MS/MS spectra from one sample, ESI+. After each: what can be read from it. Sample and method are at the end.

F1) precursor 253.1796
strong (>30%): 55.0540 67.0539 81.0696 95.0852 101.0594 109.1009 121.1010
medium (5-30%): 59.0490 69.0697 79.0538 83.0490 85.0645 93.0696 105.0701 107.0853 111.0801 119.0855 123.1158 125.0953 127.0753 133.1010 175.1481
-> The ion is C15H25O3+. RT = 6.4 min.
Assigned peaks: m/z 175.1481 C13H19+; m/z 133.1010 C10H13+; m/z 127.0753 C7H11O2+; m/z 125.0953 C8H13O+; m/z 123.1158 C9H15+; m/z 121.1010 C9H13+; m/z 119.0855 C9H11+; m/z 111.0801 C7H11O+; m/z 109.1009 C8H13+; m/z 107.0853 C8H11+; m/z 105.0701 C8H9+; m/z 101.0594 C5H9O2+; m/z 95.0852 C7H11+; m/z 93.0696 C7H9+; m/z 85.0645 C5H9O+; m/z 83.0490 C5H7O+; m/z 81.0696 C6H9+; m/z 79.0538 C6H7+; m/z 69.0697 C5H9+; m/z 67.0539 C5H7+; m/z 59.0490 C3H7O+; m/z 55.0540 C4H7+

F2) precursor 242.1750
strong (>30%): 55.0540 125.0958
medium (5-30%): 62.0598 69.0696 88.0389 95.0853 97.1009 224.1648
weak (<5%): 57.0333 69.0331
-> C13H24NO3+; most likely C13H23NO3 as [M+H]+. No structure assigned. RT = 6.5 min.
Candidates for C13H23NO3 [M+H]+, with the chance of each: Asenjonamide A, CCCCC=C(C)C(=O)C(C)C(=O)NCCO: 0.44; not listed: 0.56
Assigned peaks: m/z 224.1648 C13H22NO2+; m/z 125.0958 C8H13O+; m/z 97.1009 C7H13+; m/z 95.0853 C7H11+; m/z 88.0389 C3H6NO2+; m/z 69.0696 C5H9+; m/z 62.0598 C2H8NO+; m/z 57.0333 C3H5O+; m/z 55.0540 C4H7+

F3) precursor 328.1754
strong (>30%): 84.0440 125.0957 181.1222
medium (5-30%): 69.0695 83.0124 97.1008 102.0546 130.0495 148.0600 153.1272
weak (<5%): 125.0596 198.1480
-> C16H26NO6+; most likely C16H25NO6 as [M+H]+. No structure assigned. RT = 6.5 min.
Candidates for C16H25NO6 [M+H]+, with the chance of each: CCCCC=C(C)C(=O)C(C)C(=O)NC(CCC(=O)O)C(=O)O (in silico): 0.13; not listed: 0.87
Assigned peaks: m/z 198.1480 C11H20NO2+; m/z 181.1222 C11H17O2+; m/z 153.1272 C10H17O+; m/z 148.0600 C5H10NO4+; m/z 130.0495 C5H8NO3+; m/z 125.0957 C8H13O+; m/z 102.0546 C4H8NO2+; m/z 97.1008 C7H13+; m/z 84.0440 C4H6NO+; m/z 83.0124 C4H3O2+; m/z 69.0695 C5H9+

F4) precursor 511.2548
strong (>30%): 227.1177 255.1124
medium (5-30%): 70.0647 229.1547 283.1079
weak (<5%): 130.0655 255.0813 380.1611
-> C27H35N4O6+; most likely C27H34N4O6 as [M+H]+. No structure assigned. RT = 6.5 min.
Assigned peaks: m/z 283.1079 C16H15N2O3+; m/z 255.1124 C15H15N2O2+; m/z 229.1547 C11H21N2O3+; m/z 227.1177 C14H15N2O+; m/z 130.0655 C9H8N+; m/z 70.0647 C4H8N+

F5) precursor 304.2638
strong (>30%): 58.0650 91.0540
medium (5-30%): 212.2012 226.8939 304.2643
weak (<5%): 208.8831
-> C20H34NO+; most likely C20H34NO as [M]+. No structure assigned. Class: Benzene and substituted derivatives. RT = 6.6 min.
Candidates for C20H34NO [M]+, with the chance of each: CC(=O)CCCCCCCCC[N+](C)(C)Cc1ccccc1 (in silico): 0.22; not listed: 0.78
Assigned peaks: m/z 304.2643 C20H34NO+ precursor; m/z 212.2012 C13H26NO+; m/z 91.0540 C7H7+; m/z 58.0650 C3H8N+

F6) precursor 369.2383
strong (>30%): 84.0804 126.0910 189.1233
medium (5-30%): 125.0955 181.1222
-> C19H33N2O5+; most likely C19H32N2O5 as [M+H]+. No structure assigned. RT = 6.6 min.
Assigned peaks: m/z 189.1233 C8H17N2O3+; m/z 181.1222 C11H17O2+; m/z 126.0910 C7H12NO+; m/z 125.0955 C8H13O+; m/z 84.0804 C5H10N+

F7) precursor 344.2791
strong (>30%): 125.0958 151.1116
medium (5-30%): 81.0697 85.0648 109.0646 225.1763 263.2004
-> The ion is C19H38NO4+. RT = 6.8 min.
Assigned peaks: m/z 263.2004 C17H27O2+; m/z 151.1116 C10H15O+; m/z 125.0958 C8H13O+; m/z 109.0646 C7H9O+; m/z 85.0648 C5H9O+; m/z 81.0697 C6H9+

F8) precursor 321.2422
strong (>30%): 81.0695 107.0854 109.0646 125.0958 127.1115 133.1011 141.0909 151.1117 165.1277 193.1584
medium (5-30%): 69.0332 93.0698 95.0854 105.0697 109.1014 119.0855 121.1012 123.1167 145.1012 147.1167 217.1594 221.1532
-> The ion is C20H33O3+. RT = 6.8 min.
Assigned peaks: m/z 221.1532 C14H21O2+; m/z 193.1584 C13H21O+; m/z 165.1277 C11H17O+; m/z 151.1117 C10H15O+; m/z 147.1167 C11H15+; m/z 145.1012 C11H13+; m/z 141.0909 C8H13O2+; m/z 133.1011 C10H13+; m/z 127.1115 C8H15O+; m/z 125.0958 C8H13O+; m/z 123.1167 C9H15+; m/z 121.1012 C9H13+; m/z 119.0855 C9H11+; m/z 109.1014 C8H13+; m/z 109.0646 C7H9O+; m/z 107.0854 C8H11+; m/z 105.0697 C8H9+; m/z 95.0854 C7H11+; m/z 93.0698 C7H9+; m/z 81.0695 C6H9+; m/z 69.0332 C4H5O+

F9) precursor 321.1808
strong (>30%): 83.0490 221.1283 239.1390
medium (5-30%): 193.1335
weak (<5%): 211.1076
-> C17H25N2O4+; most likely C17H24N2O4 as [M+H]+. No structure assigned. RT = 6.9 min.
Assigned peaks: m/z 239.1390 C12H19N2O3+; m/z 221.1283 C12H17N2O2+; m/z 211.1076 C10H15N2O3+; m/z 193.1335 C11H17N2O+; m/z 83.0490 C5H7O+

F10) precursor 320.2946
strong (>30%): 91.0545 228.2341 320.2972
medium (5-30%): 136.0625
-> The ion is C21H38NO+. RT = 7.1 min.
Assigned peaks: m/z 320.2972 C21H38NO+ precursor; m/z 91.0545 C7H7+

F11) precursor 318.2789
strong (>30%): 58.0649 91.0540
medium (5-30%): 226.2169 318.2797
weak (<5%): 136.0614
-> C21H36NO+; most likely C21H36NO as [M]+. No structure assigned. RT = 7.2 min.
Candidates for C21H36NO [M]+, with the chance of each: CC(=O)CCCCCCCCCC[N+](C)(C)Cc1ccccc1 (in silico): 0.23; not listed: 0.77
Assigned peaks: m/z 318.2797 C21H36NO+ precursor; m/z 226.2169 C14H28NO+; m/z 91.0540 C7H7+; m/z 58.0649 C3H8N+

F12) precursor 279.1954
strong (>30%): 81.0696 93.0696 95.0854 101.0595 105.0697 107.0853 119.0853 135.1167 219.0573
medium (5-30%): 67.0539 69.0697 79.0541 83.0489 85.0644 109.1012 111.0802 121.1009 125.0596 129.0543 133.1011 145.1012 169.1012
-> The ion is C17H27O3+. RT = 7.2 min.
Assigned peaks: m/z 145.1012 C11H13+; m/z 135.1167 C10H15+; m/z 133.1011 C10H13+; m/z 129.0543 C6H9O3+; m/z 125.0596 C7H9O2+; m/z 121.1009 C9H13+; m/z 119.0853 C9H11+; m/z 111.0802 C7H11O+; m/z 109.1012 C8H13+; m/z 107.0853 C8H11+; m/z 105.0697 C8H9+; m/z 101.0595 C5H9O2+; m/z 95.0854 C7H11+; m/z 93.0696 C7H9+; m/z 85.0644 C5H9O+; m/z 83.0489 C5H7O+; m/z 81.0696 C6H9+; m/z 79.0541 C6H7+; m/z 69.0697 C5H9+; m/z 67.0539 C5H7+

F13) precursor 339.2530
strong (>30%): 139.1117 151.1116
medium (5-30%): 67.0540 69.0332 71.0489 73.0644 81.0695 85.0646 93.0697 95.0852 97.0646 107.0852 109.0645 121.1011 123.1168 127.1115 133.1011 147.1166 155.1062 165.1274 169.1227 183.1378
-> The ion is C20H35O4+. RT = 7.5 min.
Assigned peaks: m/z 183.1378 C11H19O2+; m/z 169.1227 C10H17O2+; m/z 165.1274 C11H17O+; m/z 155.1062 C9H15O2+; m/z 151.1116 C10H15O+; m/z 147.1166 C11H15+; m/z 139.1117 C9H15O+; m/z 133.1011 C10H13+; m/z 127.1115 C8H15O+; m/z 123.1168 C9H15+; m/z 121.1011 C9H13+; m/z 109.0645 C7H9O+; m/z 107.0852 C8H11+; m/z 97.0646 C6H9O+; m/z 95.0852 C7H11+; m/z 93.0697 C7H9+; m/z 85.0646 C5H9O+; m/z 81.0695 C6H9+; m/z 73.0644 C4H9O+; m/z 71.0489 C4H7O+; m/z 69.0332 C4H5O+; m/z 67.0540 C5H7+

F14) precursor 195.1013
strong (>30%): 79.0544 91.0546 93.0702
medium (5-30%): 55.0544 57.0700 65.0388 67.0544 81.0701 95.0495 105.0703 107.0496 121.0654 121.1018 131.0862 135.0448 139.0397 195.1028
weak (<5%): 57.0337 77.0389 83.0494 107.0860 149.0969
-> C11H15O3+; most likely C11H14O3 as [M+H]+. No structure assigned. RT = 7.6 min.
Assigned peaks: m/z 195.1028 C11H15O3+ precursor; m/z 149.0969 C10H13O+; m/z 139.0397 C7H7O3+; m/z 135.0448 C8H7O2+; m/z 131.0862 C10H11+; m/z 121.1018 C9H13+; m/z 121.0654 C8H9O+; m/z 107.0860 C8H11+; m/z 107.0496 C7H7O+; m/z 105.0703 C8H9+; m/z 95.0495 C6H7O+; m/z 93.0702 C7H9+; m/z 91.0546 C7H7+; m/z 81.0701 C6H9+; m/z 79.0544 C6H7+; m/z 77.0389 C6H5+; m/z 67.0544 C5H7+; m/z 65.0388 C5H5+; m/z 57.0700 C4H9+; m/z 55.0544 C4H7+

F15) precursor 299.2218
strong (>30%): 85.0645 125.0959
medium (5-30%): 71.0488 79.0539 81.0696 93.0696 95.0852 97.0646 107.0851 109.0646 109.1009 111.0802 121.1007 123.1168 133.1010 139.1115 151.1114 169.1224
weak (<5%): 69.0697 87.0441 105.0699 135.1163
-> Tentative composition C17H31O4+. RT = 7.9 min.
Assigned peaks: m/z 169.1224 C10H17O2+; m/z 151.1114 C10H15O+; m/z 139.1115 C9H15O+; m/z 135.1163 C10H15+; m/z 133.1010 C10H13+; m/z 125.0959 C8H13O+; m/z 123.1168 C9H15+; m/z 121.1007 C9H13+; m/z 111.0802 C7H11O+; m/z 109.1009 C8H13+; m/z 109.0646 C7H9O+; m/z 107.0851 C8H11+; m/z 97.0646 C6H9O+; m/z 95.0852 C7H11+; m/z 93.0696 C7H9+; m/z 87.0441 C4H7O2+; m/z 85.0645 C5H9O+; m/z 81.0696 C6H9+; m/z 79.0539 C6H7+; m/z 71.0488 C4H7O+; m/z 69.0697 C5H9+

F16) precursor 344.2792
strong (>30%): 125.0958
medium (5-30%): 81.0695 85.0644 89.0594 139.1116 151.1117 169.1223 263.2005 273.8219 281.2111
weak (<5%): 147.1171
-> The ion is C19H38NO4+. RT = 7.9 min.
Assigned peaks: m/z 281.2111 C17H29O3+; m/z 263.2005 C17H27O2+; m/z 169.1223 C10H17O2+; m/z 151.1117 C10H15O+; m/z 147.1171 C11H15+; m/z 139.1116 C9H15O+; m/z 125.0958 C8H13O+; m/z 85.0644 C5H9O+; m/z 81.0695 C6H9+

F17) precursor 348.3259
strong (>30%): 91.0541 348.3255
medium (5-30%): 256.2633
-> C23H42NO+; most likely C23H42NO as [M]+. No structure assigned. RT = 8.2 min.
Candidates for C23H42NO [M]+, with the chance of each: CCCCCCCCCCCCC(O)C[N+](C)(C)Cc1ccccc1 (in silico): 0.16; not listed: 0.84
Assigned peaks: m/z 348.3255 C23H42NO+ precursor; m/z 256.2633 C16H34NO+; m/z 91.0541 C7H7+

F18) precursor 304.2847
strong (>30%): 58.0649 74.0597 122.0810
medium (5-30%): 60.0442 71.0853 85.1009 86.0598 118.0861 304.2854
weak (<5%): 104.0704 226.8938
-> The ion is C17H38NO3+. RT = 8.7 min.
Assigned peaks: m/z 304.2854 C17H38NO3+ precursor; m/z 122.0810 C4H12NO3+; m/z 118.0861 C5H12NO2+; m/z 86.0598 C4H8NO+; m/z 85.1009 C6H13+; m/z 74.0597 C3H8NO+; m/z 71.0853 C5H11+; m/z 60.0442 C2H6NO+; m/z 58.0649 C3H8N+

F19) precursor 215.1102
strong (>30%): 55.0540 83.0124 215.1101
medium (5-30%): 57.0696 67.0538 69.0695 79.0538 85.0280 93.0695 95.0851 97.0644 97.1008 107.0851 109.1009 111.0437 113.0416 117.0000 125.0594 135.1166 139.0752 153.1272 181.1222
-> C11H19O2S+; most likely C11H18O2S as [M+H]+. No structure assigned. RT = 8.8 min.
Assigned peaks: m/z 215.1101 C11H19O2S+ precursor; m/z 181.1222 C11H17O2+; m/z 153.1272 C10H17O+; m/z 139.0752 C8H11O2+; m/z 135.1166 C10H15+; m/z 125.0594 C7H9O2+; m/z 117.0000 C4H5O2S+; m/z 113.0416 C6H9S+; m/z 111.0437 C6H7O2+; m/z 109.1009 C8H13+; m/z 107.0851 C8H11+; m/z 97.1008 C7H13+; m/z 97.0644 C6H9O+; m/z 95.0851 C7H11+; m/z 93.0695 C7H9+; m/z 85.0280 C4H5O2+; m/z 83.0124 C4H3O2+; m/z 79.0538 C6H7+; m/z 69.0695 C5H9+; m/z 67.0538 C5H7+; m/z 57.0696 C4H9+; m/z 55.0540 C4H7+

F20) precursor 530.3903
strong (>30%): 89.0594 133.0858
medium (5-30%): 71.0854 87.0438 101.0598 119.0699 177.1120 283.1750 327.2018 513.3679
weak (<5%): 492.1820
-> C25H56NO10+; most likely C25H52O10 as [M+NH4]+. No structure assigned. RT = 8.8 min.
Candidates for C25H52O10 [M+NH4]+, with the chance of each: CCCCCCCCOCC(O)COCCOCCOCCOCCOCCOCCOCCO (in silico): 0.06; CCCCC(CC)COCC(O)COCCOCCOCCOCCOCCOCCOCCO (in silico): 0.04; not listed: 0.90
Assigned peaks: m/z 327.2018 C14H31O8+; m/z 283.1750 C12H27O7+; m/z 177.1120 C8H17O4+; m/z 133.0858 C6H13O3+; m/z 119.0699 C5H11O3+; m/z 101.0598 C5H9O2+; m/z 89.0594 C4H9O2+; m/z 87.0438 C4H7O2+; m/z 71.0854 C5H11+

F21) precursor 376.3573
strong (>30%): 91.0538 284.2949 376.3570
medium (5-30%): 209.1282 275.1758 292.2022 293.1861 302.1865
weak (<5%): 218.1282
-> The ion is C25H46NO+. RT = 8.9 min.
Candidates for C25H46NO [M]+, with the chance of each: benzyl-(2-hydroxyhexadecyl)-dimethylazanium, CCCCCCCCCCCCCCC(O)C[N+](C)(C)Cc1ccccc1: 0.12; C[N+](C)(CCCCCCCCCCCCCCCCO)Cc1ccccc1 (in silico): 0.09; not listed: 0.79
Assigned peaks: m/z 376.3570 C25H46NO+ precursor; m/z 284.2949 C18H38NO+; m/z 91.0538 C7H7+

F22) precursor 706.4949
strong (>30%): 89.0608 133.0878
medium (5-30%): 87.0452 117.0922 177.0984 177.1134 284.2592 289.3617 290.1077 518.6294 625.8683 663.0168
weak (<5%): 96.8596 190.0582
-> Unassigned. RT = 8.9 min

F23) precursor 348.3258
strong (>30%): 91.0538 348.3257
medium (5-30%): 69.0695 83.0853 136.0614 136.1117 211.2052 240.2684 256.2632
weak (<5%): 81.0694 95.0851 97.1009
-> The ion is C23H42NO+. RT = 8.9 min.
Assigned peaks: m/z 348.3257 C23H42NO+ precursor; m/z 256.2632 C16H34NO+; m/z 240.2684 C16H34N+; m/z 211.2052 C14H27O+; m/z 136.1117 C9H14N+; m/z 95.0851 C7H11+; m/z 91.0538 C7H7+; m/z 83.0853 C6H11+; m/z 81.0694 C6H9+; m/z 69.0695 C5H9+

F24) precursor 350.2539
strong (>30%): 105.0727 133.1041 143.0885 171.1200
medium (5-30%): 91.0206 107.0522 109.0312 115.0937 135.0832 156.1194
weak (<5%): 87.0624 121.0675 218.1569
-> Unknown. RT = 9.0 min

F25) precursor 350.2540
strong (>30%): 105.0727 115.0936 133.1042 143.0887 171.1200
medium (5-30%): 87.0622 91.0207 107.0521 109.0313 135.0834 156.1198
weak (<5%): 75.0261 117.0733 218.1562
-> Unassigned. RT = 9.2 min

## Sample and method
Species: Amycolatopsis japonicum
MS platform: Orbitrap ID-X
Study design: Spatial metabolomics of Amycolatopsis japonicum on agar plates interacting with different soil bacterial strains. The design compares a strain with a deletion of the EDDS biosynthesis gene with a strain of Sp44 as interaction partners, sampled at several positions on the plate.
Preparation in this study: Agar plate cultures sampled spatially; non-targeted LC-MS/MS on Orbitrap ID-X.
Setting: agar plate
Project: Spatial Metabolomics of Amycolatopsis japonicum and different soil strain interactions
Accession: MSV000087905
